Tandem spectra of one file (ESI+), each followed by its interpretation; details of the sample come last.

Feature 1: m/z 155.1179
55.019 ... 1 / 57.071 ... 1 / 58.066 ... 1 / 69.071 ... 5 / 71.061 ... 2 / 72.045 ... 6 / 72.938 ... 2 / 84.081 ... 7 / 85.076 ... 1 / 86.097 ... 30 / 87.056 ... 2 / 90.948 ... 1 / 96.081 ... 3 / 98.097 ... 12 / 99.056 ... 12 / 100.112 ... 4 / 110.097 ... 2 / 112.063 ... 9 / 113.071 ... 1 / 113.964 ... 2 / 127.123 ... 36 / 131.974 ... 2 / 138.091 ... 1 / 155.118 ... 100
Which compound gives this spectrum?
Composition C8H15N2O+; not identified further. Estimated probability 1.00. Elutes at 126 s.
Peak formulas, by exact mass: 55.019: C3H3O+; 69.071: C5H9+; 71.061: C3H7N2+; 72.045: C3H6NO+; 84.081: C5H10N+; 85.076: C4H9N2+; 86.097: C5H12N+; 87.056: C3H7N2O+; 96.081: C6H10N+; 98.097: C6H12N+; 99.056: C4H7N2O+; 100.112: C6H14N+; 110.097: C7H12N+; 127.123: C7H15N2+; 155.118: C8H15N2O+ precursor

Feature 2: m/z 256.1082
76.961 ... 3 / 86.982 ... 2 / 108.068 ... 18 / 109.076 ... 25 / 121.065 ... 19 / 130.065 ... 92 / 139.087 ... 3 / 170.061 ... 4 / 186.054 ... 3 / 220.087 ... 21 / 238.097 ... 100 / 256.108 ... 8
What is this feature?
C14H14N3O2+; most likely C14H13N3O2 as [M+H]+. No structure assigned. Estimated probability 0.93. Elutes at 134 s.
Peak formulas, by exact mass: 108.068: C6H8N2+•; 109.076: C6H9N2+; 121.065: C8H9O+; 130.065: C9H8N+; 170.061: C11H8NO+; 220.087: C14H10N3+; 238.097: C14H12N3O+; 256.108: C14H14N3O2+ precursor

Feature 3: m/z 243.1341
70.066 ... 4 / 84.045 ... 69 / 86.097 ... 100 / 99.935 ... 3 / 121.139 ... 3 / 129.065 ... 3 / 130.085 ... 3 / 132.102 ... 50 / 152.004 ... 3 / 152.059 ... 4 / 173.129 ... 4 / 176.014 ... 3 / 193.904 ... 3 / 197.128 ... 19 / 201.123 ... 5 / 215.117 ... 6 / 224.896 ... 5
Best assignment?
Composition C11H19N2O4+; not identified further. Class: Carboxylic acids and derivatives. Estimated probability 1.00. Elutes at 123 s.
Peak formulas, by exact mass: 70.066: C4H8N+; 84.045: C4H6NO+; 86.097: C5H12N+; 132.102: C6H14NO2+; 173.129: C8H17N2O2+; 197.128: C10H17N2O2+; 201.123: C9H17N2O3+

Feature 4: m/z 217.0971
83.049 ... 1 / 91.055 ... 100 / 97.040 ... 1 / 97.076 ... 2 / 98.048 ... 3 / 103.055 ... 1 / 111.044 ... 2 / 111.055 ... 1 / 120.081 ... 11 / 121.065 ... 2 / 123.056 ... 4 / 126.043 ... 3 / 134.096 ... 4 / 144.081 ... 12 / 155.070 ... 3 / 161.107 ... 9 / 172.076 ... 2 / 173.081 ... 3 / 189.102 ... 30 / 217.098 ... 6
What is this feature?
Composition C12H13N2O2+; not identified further. Estimated probability 1.00. Elutes at 128 s.
Peak formulas, by exact mass: 91.055: C7H7+; 120.081: C8H10N+; 144.081: C10H10N+; 161.107: C10H13N2+; 189.102: C11H13N2O+; 217.098: C12H13N2O2+ precursor

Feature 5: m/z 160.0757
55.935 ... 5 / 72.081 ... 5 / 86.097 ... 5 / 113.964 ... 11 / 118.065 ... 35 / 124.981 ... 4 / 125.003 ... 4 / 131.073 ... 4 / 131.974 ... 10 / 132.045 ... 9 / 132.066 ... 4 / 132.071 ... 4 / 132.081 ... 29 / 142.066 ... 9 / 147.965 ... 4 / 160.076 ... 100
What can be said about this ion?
Composition C10H10NO+; not identified further. Estimated probability 1.00. Elutes at 107 s.
Structure candidates for C10H9NO [M+H]+, most likely first: Indole-3-acetaldehyde, O=CCc1c[nH]c2ccccc12, p=38%; not listed, p=62%
Peak formulas, by exact mass: 118.065: C8H8N+; 131.073: C9H9N+•; 132.045: C8H6NO+; 132.081: C9H10N+; 142.066: C10H8N+; 160.076: C10H10NO+ precursor

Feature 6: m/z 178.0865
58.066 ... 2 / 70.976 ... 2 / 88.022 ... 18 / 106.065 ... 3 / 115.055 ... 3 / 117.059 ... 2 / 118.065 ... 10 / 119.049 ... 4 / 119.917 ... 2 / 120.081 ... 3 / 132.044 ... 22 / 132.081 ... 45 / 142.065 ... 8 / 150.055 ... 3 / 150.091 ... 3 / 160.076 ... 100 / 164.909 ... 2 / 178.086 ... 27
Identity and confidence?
C10H12NO2+; most likely C10H11NO2 as [M+H]+. No structure assigned. Estimated probability 0.89. Elutes at 110 s.
Structure candidates for C10H11NO2 [M+H]+, most likely first: 3-(2-hydroxyethyl)-1,3-dihydroindol-2-one, O=C1Nc2ccccc2C1CCO, p=9%; 3-hydroxy-1,3,4,5-tetrahydro-1-benzazepin-2-one, O=C1Nc2ccccc2CCC1O, p=8%; 3a-Hydroxyfuroindoline, OC12CCOC1Nc1ccccc12, p=4%; CC1c2ccccc2NC(=O)C1O (in silico), p=3%; not listed, p=76%
Peak formulas, by exact mass: 118.065: C8H8N+; 119.049: C8H7O+; 132.044: C8H6NO+; 132.081: C9H10N+; 142.065: C10H8N+; 160.076: C10H10NO+; 178.086: C10H12NO2+ precursor

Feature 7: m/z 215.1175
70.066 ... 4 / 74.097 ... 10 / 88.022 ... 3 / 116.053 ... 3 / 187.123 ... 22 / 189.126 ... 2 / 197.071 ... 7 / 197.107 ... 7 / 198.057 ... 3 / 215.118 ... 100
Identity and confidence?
Composition C13H15N2O+; not identified further. Estimated probability 0.94. Elutes at 123 s.
Peak formulas, by exact mass: 70.066: C4H8N+; 187.123: C12H15N2+; 197.107: C13H13N2+; 215.118: C13H15N2O+ precursor

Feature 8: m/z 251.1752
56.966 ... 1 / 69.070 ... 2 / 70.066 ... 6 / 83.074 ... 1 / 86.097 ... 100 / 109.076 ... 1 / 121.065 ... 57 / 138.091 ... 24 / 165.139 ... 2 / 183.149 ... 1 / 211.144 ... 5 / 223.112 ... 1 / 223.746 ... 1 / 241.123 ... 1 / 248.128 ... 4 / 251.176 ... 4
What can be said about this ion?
C14H23N2O2+; most likely C14H22N2O2 as [M+H]+. No structure assigned. Class: Carboxylic acids and derivatives. Estimated probability 0.99. Elutes at 131 s.
Peak formulas, by exact mass: 70.066: C4H8N+; 86.097: C5H12N+; 121.065: C8H9O+; 138.091: C8H12NO+; 211.144: C11H19N2O2+; 251.176: C14H23N2O2+ precursor

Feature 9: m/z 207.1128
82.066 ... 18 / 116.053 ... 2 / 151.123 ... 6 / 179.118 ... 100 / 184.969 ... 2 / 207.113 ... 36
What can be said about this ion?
Composition C11H15N2O2+; not identified further. Estimated probability 0.99. Elutes at 121 s.
Structure candidates for C11H16N2O3 [M+H-H2O]+, most likely first: O=C(O)C1CCCN1C(=O)C1=NCCCC1 (in silico), p=13%; not listed, p=87%
Peak formulas, by exact mass: 82.066: C5H8N+; 151.123: C9H15N2+; 179.118: C10H15N2O+; 207.113: C11H15N2O2+ precursor

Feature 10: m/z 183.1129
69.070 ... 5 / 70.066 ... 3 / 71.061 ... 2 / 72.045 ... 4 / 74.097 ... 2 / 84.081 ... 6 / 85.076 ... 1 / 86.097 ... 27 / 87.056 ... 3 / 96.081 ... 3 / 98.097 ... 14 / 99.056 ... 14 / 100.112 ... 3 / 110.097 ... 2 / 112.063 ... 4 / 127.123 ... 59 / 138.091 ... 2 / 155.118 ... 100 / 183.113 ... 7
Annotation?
Composition C9H15N2O2+; not identified further. Class: Carboxylic acids and derivatives. Estimated probability 0.97. Elutes at 125 s.
Peak formulas, by exact mass: 69.070: C5H9+; 84.081: C5H10N+; 86.097: C5H12N+; 98.097: C6H12N+; 99.056: C4H7N2O+; 127.123: C7H15N2+; 155.118: C8H15N2O+; 183.113: C9H15N2O2+ precursor

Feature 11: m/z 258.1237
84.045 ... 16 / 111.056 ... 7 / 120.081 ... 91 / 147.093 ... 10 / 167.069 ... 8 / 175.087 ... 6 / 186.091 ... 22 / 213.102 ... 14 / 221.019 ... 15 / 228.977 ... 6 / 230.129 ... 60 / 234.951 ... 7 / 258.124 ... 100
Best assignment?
Composition C14H16N3O2+; not identified further. Class: Carboxylic acids and derivatives. Estimated probability 1.00. Elutes at 112 s.
Peak formulas, by exact mass: 84.045: C4H6NO+; 111.056: C5H7N2O+; 120.081: C8H10N+; 147.093: C9H11N2+; 175.087: C10H11N2O+; 186.091: C12H12NO+; 213.102: C13H13N2O+; 230.129: C13H16N3O+; 258.124: C14H16N3O2+ precursor

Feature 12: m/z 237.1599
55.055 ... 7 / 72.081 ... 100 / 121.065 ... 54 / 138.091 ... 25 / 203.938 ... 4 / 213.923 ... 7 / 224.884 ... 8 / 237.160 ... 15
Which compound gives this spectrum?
C13H21N2O2+; most likely C13H20N2O2 as [M+H]+. No structure assigned. Class: Carboxylic acids and derivatives. Estimated probability 1.00. Elutes at 104 s.
Structure candidates for C13H20N2O2 [M+H]+, most likely first: 2-amino-N-[2-(4-hydroxyphenyl)ethyl]-3-methylbutanamide, CC(C)C(N)C(=O)NCCc1ccc(O)cc1 (in silico), p=20%; not listed, p=80%
Peak formulas, by exact mass: 55.055: C4H7+; 72.081: C4H10N+; 121.065: C8H9O+; 138.091: C8H12NO+; 237.160: C13H21N2O2+ precursor

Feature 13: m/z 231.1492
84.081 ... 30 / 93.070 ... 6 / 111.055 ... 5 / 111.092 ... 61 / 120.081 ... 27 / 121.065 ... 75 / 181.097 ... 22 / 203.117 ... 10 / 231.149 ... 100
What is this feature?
Composition C14H19N2O+; not identified further. Estimated probability 0.99. Elutes at 124 s.
Structure candidates for C14H20N2O2 [M+H-H2O]+, most likely first: N-[2-(4-hydroxyphenyl)ethyl]piperidine-2-carboxamide, O=C(NCCc1ccc(O)cc1)C1CCCCN1, p=24%; O=C(NC1CCCc2occc21)C1CCCCN1, p=7%; not listed, p=69%
Peak formulas, by exact mass: 84.081: C5H10N+; 93.070: C7H9+; 111.055: C5H7N2O+; 111.092: C6H11N2+; 120.081: C8H10N+; 121.065: C8H9O+; 231.149: C14H19N2O+ precursor

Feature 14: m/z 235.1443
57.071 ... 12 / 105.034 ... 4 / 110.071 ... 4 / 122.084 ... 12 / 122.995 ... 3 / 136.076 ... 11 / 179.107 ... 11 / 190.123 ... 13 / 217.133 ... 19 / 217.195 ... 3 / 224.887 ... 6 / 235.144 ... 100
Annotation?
Composition C13H19N2O2+; not identified further. Estimated probability 0.97. Elutes at 123 s.
Peak formulas, by exact mass: 57.071: C4H9+; 105.034: C7H5O+; 122.084: C7H10N2+•; 136.076: C8H10NO+; 179.107: C11H15O2+; 190.123: C12H16NO+; 217.133: C13H17N2O+; 235.144: C13H19N2O2+ precursor

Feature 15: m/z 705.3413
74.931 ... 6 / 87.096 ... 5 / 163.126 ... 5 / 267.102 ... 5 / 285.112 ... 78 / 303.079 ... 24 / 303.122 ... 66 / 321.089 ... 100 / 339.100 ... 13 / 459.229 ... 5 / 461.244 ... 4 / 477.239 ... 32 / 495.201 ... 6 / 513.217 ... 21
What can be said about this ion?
Not annotated. Elutes at 132 s.

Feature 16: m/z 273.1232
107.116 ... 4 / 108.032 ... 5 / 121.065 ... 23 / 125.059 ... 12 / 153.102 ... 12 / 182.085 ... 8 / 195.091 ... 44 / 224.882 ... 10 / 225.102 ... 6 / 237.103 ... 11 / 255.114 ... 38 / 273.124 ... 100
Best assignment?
C15H17N2O3+; most likely C15H16N2O3 as [M+H]+. No structure assigned. Class: Harmala alkaloids. Estimated probability 0.95. Elutes at 122 s.
Structure candidates for C15H16N2O3 [M+H]+, most likely first: 4-(9H-Pyrido[3,4-b]indol-1-yl)-1,2,4-butanetriol, OCC(O)CC(O)c1nccc2c1[nH]c1ccccc12, p=37%; not listed, p=63%
Peak formulas, by exact mass: 108.032: C5H4N2O+•; 121.065: C8H9O+; 153.102: C8H13N2O+; 182.085: C12H10N2+•; 195.091: C13H11N2+; 225.102: C14H13N2O+; 237.103: C15H13N2O+; 255.114: C15H15N2O2+; 273.124: C15H17N2O3+ precursor

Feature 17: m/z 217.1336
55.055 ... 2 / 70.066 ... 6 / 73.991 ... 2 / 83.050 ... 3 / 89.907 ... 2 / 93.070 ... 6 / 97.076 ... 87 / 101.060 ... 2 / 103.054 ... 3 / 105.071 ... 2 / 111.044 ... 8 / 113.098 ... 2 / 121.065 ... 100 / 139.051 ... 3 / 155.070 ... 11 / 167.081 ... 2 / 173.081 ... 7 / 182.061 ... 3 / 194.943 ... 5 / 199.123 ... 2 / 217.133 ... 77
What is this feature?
Composition C13H17N2O+; not identified further. Estimated probability 0.98. Elutes at 118 s.
Peak formulas, by exact mass: 70.066: C4H8N+; 93.070: C7H9+; 97.076: C5H9N2+; 121.065: C8H9O+; 217.133: C13H17N2O+ precursor

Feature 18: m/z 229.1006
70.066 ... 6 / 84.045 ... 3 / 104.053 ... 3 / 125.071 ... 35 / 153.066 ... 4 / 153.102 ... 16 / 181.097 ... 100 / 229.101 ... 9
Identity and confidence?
Composition C10H17N2O2S+; not identified further. Estimated probability 1.00. Elutes at 106 s.
Peak formulas, by exact mass: 70.066: C4H8N+; 125.071: C6H9N2O+; 153.102: C8H13N2O+; 181.097: C9H13N2O2+; 229.101: C10H17N2O2S+ precursor

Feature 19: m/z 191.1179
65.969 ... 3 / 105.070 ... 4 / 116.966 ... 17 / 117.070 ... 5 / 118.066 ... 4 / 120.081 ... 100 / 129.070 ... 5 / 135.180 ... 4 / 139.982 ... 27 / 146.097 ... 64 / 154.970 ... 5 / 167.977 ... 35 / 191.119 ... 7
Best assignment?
Composition C11H15N2O+; not identified further. Estimated probability 1.00. Elutes at 125 s.
Peak formulas, by exact mass: 105.070: C8H9+; 117.070: C9H9+; 120.081: C8H10N+; 129.070: C10H9+; 146.097: C10H12N+; 191.119: C11H15N2O+ precursor

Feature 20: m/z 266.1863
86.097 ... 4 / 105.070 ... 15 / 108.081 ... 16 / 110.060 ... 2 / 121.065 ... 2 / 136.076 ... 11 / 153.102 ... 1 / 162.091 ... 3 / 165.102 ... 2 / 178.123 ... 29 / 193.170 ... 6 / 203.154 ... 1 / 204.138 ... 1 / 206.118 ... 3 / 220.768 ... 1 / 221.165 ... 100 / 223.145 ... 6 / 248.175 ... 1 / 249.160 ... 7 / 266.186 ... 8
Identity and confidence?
Ion formula probably C14H24N3O2+. Estimated probability 0.82. Elutes at 125 s.
Peak formulas, by exact mass: 86.097: C5H12N+; 105.070: C8H9+; 108.081: C7H10N+; 136.076: C8H10NO+; 178.123: C11H16NO+; 193.170: C12H21N2+; 221.165: C13H21N2O+; 223.145: C12H19N2O2+; 249.160: C14H21N2O2+; 266.186: C14H24N3O2+ precursor

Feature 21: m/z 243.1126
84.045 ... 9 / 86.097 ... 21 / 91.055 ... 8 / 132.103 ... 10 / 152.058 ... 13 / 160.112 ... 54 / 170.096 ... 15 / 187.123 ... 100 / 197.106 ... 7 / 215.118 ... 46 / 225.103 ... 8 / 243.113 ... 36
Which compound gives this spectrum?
Composition C14H15N2O2+; not identified further. Estimated probability 0.99. Elutes at 128 s.
Peak formulas, by exact mass: 84.045: C4H6NO+; 91.055: C7H7+; 152.058: C7H8N2O2+•; 160.112: C11H14N+; 170.096: C12H12N+; 187.123: C12H15N2+; 215.118: C13H15N2O+; 225.103: C14H13N2O+; 243.113: C14H15N2O2+ precursor

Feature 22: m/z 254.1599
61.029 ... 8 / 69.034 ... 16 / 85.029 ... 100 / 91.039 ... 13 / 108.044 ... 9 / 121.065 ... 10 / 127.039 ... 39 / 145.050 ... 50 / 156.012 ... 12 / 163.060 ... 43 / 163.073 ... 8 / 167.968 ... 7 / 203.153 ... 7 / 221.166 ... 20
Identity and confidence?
C10H24NO6+; most likely C10H20O6 as [M+NH4]+. No structure assigned. Estimated probability 0.95. Elutes at 108 s.
Structure candidates for C10H20O6 [M+NH4]+, most likely first: Butyl-a-glucopyranoside, CCCCOC1OC(CO)C(O)C(O)C1O, p=29%; 2-butan-2-yloxy-6-(hydroxymethyl)oxane-3,4,5-triol, CCC(C)OC1OC(CO)C(O)C(O)C1O, p=9%; 2-(hydroxymethyl)-6-(2-methylpropoxy)oxane-3,4,5-triol, CC(C)COC1OC(CO)C(O)C(O)C1O, p=7%; n-butyl-beta-d-fructopyranoside, CCCCOC1(CO)OCC(O)C(O)C1O, p=3%; not listed, p=52%
Peak formulas, by exact mass: 61.029: C2H5O2+; 69.034: C4H5O+; 85.029: C4H5O2+; 91.039: C3H7O3+; 121.065: C8H9O+; 127.039: C6H7O3+

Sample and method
Species: Escherichia coli
Acquired on: Q Exactive HF
Preparation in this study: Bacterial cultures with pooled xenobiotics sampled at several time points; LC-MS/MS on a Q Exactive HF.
Run details: method: Q Exactive HF; treatment: control (no xenobiotics); time: time point 7
Study: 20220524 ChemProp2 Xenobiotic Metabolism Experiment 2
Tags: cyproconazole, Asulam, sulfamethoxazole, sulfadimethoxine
